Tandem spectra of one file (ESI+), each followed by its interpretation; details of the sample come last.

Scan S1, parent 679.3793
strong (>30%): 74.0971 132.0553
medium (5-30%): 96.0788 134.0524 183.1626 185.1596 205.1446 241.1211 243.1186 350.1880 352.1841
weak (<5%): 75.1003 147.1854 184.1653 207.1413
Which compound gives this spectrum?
Unknown. RT = 216 s

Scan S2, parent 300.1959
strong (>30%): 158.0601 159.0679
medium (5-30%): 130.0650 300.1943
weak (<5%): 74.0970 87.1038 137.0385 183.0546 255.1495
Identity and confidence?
The ion is C19H26NO2+. RT = 233 s.
Annotated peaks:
300.1943: C19H26NO2+ precursor
159.0679: C10H9NO+•
158.0601: C10H8NO+
130.0650: C9H8N+
74.0970: C4H12N+

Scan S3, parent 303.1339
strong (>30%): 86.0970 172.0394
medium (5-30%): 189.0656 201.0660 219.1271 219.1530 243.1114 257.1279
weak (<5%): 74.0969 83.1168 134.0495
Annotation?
C16H19N2O4+; most likely C16H18N2O4 as [M+H]+. No structure assigned. RT = 238 s.
Annotated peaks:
201.0660: C11H9N2O2+
189.0656: C10H9N2O2+
172.0394: C10H6NO2+
86.0970: C5H12N+
74.0969: C4H12N+
Candidates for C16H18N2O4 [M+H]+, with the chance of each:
CC(C)CC(NC(=O)C(C#N)=Cc1ccc(O)cc1)C(=O)O (in silico) (0.14)
CC(C)CC(N=Cc1nc(-c2ccccc2)oc1O)C(=O)O (0.04)
CCC(C)C(NC(=O)C(C#N)=Cc1ccc(O)cc1)C(=O)O (in silico) (0.04)
not listed (0.78)

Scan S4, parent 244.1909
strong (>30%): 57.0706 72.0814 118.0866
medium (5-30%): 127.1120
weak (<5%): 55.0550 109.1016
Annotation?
C13H26NO3+; most likely C13H25NO3 as [M+H]+. No structure assigned. RT = 240 s.
Annotated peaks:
127.1120: C8H15O+
118.0866: C5H12NO2+
72.0814: C4H10N+
57.0706: C4H9+
Candidates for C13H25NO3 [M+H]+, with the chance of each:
2-(octanoylamino)pentanoic acid, CCCCCCCC(=O)NC(CCC)C(=O)O (0.43)
Val-C8:0, CCCCCCCC(=O)NC(C(=O)O)C(C)C (0.11)
not listed (0.46)

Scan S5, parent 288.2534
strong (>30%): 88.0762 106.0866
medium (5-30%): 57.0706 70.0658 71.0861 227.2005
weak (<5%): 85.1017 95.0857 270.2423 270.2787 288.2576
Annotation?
C16H33NO3, seen as [M+H]+. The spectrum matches Lauryl diethanolamide, CCCCCCCCCCCC(=O)N(CCO)CCO (MSI level 2). Chain, branch and double-bond positions are not determined. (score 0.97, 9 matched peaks). RT = 277 s.
Annotated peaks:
270.2423: C16H32NO2+
227.2005: C14H27O2+
106.0866: C4H12NO2+
95.0857: C7H11+
88.0762: C4H10NO+
85.1017: C6H13+
71.0861: C5H11+
70.0658: C4H8N+
57.0706: C4H9+

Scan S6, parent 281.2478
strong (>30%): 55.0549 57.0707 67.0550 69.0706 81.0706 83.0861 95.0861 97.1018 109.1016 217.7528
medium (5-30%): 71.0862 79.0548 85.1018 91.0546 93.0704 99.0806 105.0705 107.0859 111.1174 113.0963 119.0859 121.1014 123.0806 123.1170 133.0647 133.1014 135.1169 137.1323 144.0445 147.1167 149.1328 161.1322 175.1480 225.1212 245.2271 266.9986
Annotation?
The ion is C18H33O2+. RT = 289 s.
Annotated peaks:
245.2271: C18H29+
149.1328: C11H17+
147.1167: C11H15+
137.1323: C10H17+
135.1169: C10H15+
133.1014: C10H13+
123.1170: C9H15+
123.0806: C8H11O+
121.1014: C9H13+
119.0859: C9H11+
113.0963: C7H13O+
111.1174: C8H15+
109.1016: C8H13+
107.0859: C8H11+
105.0705: C8H9+
99.0806: C6H11O+
97.1018: C7H13+
95.0861: C7H11+
93.0704: C7H9+
91.0546: C7H7+
85.1018: C6H13+
83.0861: C6H11+
81.0706: C6H9+
79.0548: C6H7+
71.0862: C5H11+
69.0706: C5H9+
67.0550: C5H7+
57.0707: C4H9+
55.0549: C4H7+
Candidates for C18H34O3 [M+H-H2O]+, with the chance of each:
10-Oxooctadecanoic acid, CCCCCCCCC(=O)CCCCCCCCC(=O)O (0.30)
FA 18:1+1O, CCCCCCCCC1OC1CCCCCCCC(=O)O (0.03)
not listed (0.67)

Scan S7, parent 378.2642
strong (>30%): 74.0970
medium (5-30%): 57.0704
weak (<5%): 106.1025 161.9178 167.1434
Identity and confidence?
The ion is C22H36NO4+. RT = 299 s.
Annotated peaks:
167.1434: C11H19O+
74.0970: C4H12N+
57.0704: C4H9+
Candidates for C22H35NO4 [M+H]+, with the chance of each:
p-nitrophenyl palmitate, CCCCCCCCCCCCCCCC(=O)Oc1ccc([N+](=O)[O-])cc1 (0.08)
4-[11-(butylamino)-11-oxoundecoxy]benzoic acid, CCCCNC(=O)CCCCCCCCCCOc1ccc(C(=O)O)cc1 (0.07)
not listed (0.85)

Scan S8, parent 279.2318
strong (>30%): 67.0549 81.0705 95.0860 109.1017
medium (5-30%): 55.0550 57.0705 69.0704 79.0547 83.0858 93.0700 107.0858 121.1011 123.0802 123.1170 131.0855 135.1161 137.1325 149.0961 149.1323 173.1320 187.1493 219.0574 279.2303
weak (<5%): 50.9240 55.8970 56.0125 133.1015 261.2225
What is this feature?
The ion is C18H31O2+. RT = 303 s.
Annotated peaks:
279.2303: C18H31O2+ precursor
261.2225: C18H29O+
149.1323: C11H17+
149.0961: C10H13O+
137.1325: C10H17+
135.1161: C10H15+
133.1015: C10H13+
131.0855: C10H11+
123.1170: C9H15+
123.0802: C8H11O+
121.1011: C9H13+
109.1017: C8H13+
107.0858: C8H11+
95.0860: C7H11+
93.0700: C7H9+
83.0858: C6H11+
81.0705: C6H9+
79.0547: C6H7+
69.0704: C5H9+
67.0549: C5H7+
57.0705: C4H9+
55.0550: C4H7+

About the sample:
Source: Bacillus subtilis
Treatment: sulfadimethoxine
Title: ChemProp2-Xenobiotic Metabolism
Accession: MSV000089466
